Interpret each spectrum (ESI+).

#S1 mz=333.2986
75.044 <139> "C3H7O2+"; 80.948 <18>; 81.070 <34>
83.085 <713> "C6H11+"; 85.101 <124> "C6H13+"; 87.044 <33>
91.054 <14>; 93.054 <181> "C3H9O3+"; 95.085 <60> "C7H11+"
97.101 <999> "C7H13+"; 109.101 <29>; 111.117 <476> "C8H15+"
119.085 <133> "C9H11+"; 120.089 <69>; 123.117 <18>
125.132 <133> "C9H17+"; 209.096 <22>; 227.201 <36>
230.753 <15>
What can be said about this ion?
C19H41O4+; most likely C19H40O4 as [M+H]+. No structure assigned. tR 5.5 min.

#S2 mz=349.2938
79.868 <23>; 82.945 <51>; 85.101 <152> "C6H13+"
89.060 <999>; 97.101 <26>; 107.070 <54> "C4H11O3+"
133.086 <394>; 135.091 <112>; 149.107 <55>
151.096 <27>; 175.087 <23>; 177.112 <36>
195.123 <361> "C8H19O5+"; 232.037 <24>; 245.041 <37>
246.065 <53>; 247.057 <296>; 288.099 <134>
289.107 <212>; 296.729 <23>; 313.256 <26>
331.310 <454>
Which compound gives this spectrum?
Composition C19H41O5+; not identified further. This ion alone may not settle the call. tR 5.5 min.

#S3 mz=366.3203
83.085 <15>; 85.101 <181> "C6H13+"; 89.060 <999>
97.101 <29>; 99.117 <22>; 107.070 <65> "C4H11O3+"
133.086 <422>; 151.096 <60> "C6H15O4+"; 155.179 <13>
177.112 <107>; 195.122 <391> "C8H19O5+"; 243.231 <40>
349.294 <432> "C19H41O5+"
What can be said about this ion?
C19H44NO5+; most likely C19H40O5 as [M+NH4]+. No structure assigned. Likely class: Organooxygen compounds. tR 5.5 min.
Candidates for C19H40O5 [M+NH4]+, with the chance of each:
  2-[2-[2-(2-undecoxyethoxy)ethoxy]ethoxy]ethanol, CCCCCCCCCCCOCCOCCOCCOCCO, p=0.49
  something else, p=0.51

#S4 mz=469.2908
75.044 <10>; 81.070 <21>; 83.085 <51> "C6H11+"
85.101 <21>; 95.085 <26>; 97.101 <63> "C7H13+"
98.984 <435> "H4O4P+"; 109.101 <16>; 111.116 <34>
125.132 <11>; 155.010 <999> "C3H8O5P+"; 173.021 <134> "C3H10O6P+"
229.047 <136> "C6H14O7P+"; 395.255 <11>; 447.347 <18>
What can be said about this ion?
[M+H]+ of LPG O-16:1, C22H45O8P. tR 5.4 min.

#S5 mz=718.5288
85.101 <223> "C6H13+"; 87.044 <89> "C4H7O2+"; 89.060 <999> "C4H9O2+"
97.101 <22>; 99.117 <14>; 107.070 <22>
113.059 <13>; 117.091 <90> "C6H13O2+"; 131.070 <24>
133.086 <588> "C6H13O3+"; 155.066 <11>; 155.179 <21>
177.112 <193> "C8H17O4+"; 184.073 <15>; 241.962 <11>
243.231 <59> "C15H31O2+"; 287.257 <55> "C17H35O3+"; 342.360 <14>
447.347 <14>; 491.898 <12>; 701.496 <15>
718.526 <17> "precursor"
Which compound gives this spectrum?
C35H76NO13+; most likely C35H72O13 as [M+NH4]+. No structure assigned. tR 5.4 min.
Candidates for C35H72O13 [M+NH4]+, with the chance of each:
  CCCCCCCCCCCOCCOCCOCCOCCOCCOCCOCCOCCOCCOCCOCCOCCO, p=0.48
  something else, p=0.52

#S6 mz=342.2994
79.054 <39>; 85.903 <26>; 95.085 <45>
119.086 <48>; 121.101 <36> "C9H13+"; 123.117 <42>
135.117 <30> "C10H15+"; 150.092 <34>; 162.060 <26>
204.988 <26>; 252.269 <109>; 264.268 <999> "C18H34N+"
279.230 <140>; 285.262 <29>; 306.278 <117> "C20H36NO+"
307.261 <35>; 324.290 <34> "C20H38NO2+"
Best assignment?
Tentative: Cer 18:1;O2/2:0 (C20H39NO3, [M+H]+). Double-bond positions are not determined. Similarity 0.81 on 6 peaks. tR 5.5 min.

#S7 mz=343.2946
75.055 <249> "C2H7N2O+"; 81.070 <37>; 83.085 <36>
85.101 <10>; 91.054 <21>; 93.070 <10>
95.085 <44> "C7H11+"; 97.101 <44> "C7H13+"; 100.039 <12>
105.033 <748> "C7H5O+"; 107.085 <10>; 109.101 <20>
111.116 <25>; 121.101 <30>; 123.117 <24>
135.116 <32>; 137.132 <12>; 149.132 <22>
163.075 <999> "C10H11O2+"; 163.148 <11>; 184.073 <26>
233.226 <55> "C17H29+"; 251.236 <59> "C17H31O+"; 264.268 <36>
280.263 <289> "C18H34NO+"; 298.273 <236> "C18H36NO2+"; 308.257 <69> "C19H34NO2+"
325.288 <23>; 326.268 <252> "C19H36NO3+"
Which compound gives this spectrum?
Composition C19H39N2O3+; not identified further. tR 5.3 min.

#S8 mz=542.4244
83.085 <20> "C6H11+"; 85.101 <204> "C6H13+"; 87.044 <45> "C4H7O2+"
89.060 <999> "C4H9O2+"; 97.101 <40> "C7H13+"; 99.117 <30> "C7H15+"
107.070 <22> "C4H11O3+"; 117.091 <62> "C6H13O2+"; 131.070 <17> "C6H11O3+"
133.086 <546> "C6H13O3+"; 155.179 <25> "C11H23+"; 161.117 <12> "C8H17O3+"
177.112 <172> "C8H17O4+"; 199.205 <22> "C13H27O+"; 221.138 <25> "C10H21O5+"
239.148 <14> "C10H23O6+"; 243.231 <75> "C15H31O2+"; 283.174 <22> "C12H27O7+"
287.257 <40>; 327.201 <15> "C14H31O8+"; 371.227 <54> "C16H35O9+"
447.346 <21>; 525.398 <93> "C27H57O9+"; 542.425 <16> "precursor"
What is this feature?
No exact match. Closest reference: Polidocanol, CCCCCCCCCCCCOCCOCCOCCOCCOCCOCCOCCOCCOCCO ([M+NH4]+ 600.4681), shifted by -58.0419 (-C3H6O). That gives C27H56O9 ([M+NH4]+). The formula is firmer than the structure. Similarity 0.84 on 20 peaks. tR 5.4 min.

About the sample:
Sample origin: Homo sapiens
MS platform: Q Exactive
Study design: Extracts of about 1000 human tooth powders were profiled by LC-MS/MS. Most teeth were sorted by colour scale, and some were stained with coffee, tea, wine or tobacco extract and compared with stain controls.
Sample metadata: extract: methanol-water (1:1); clinical group: no disease reported; method: C18 reverse phase, ESI positive, Q Exactive; material: tooth powder
Study: phase2 1000 teeth
Tags: Teeth, Stains
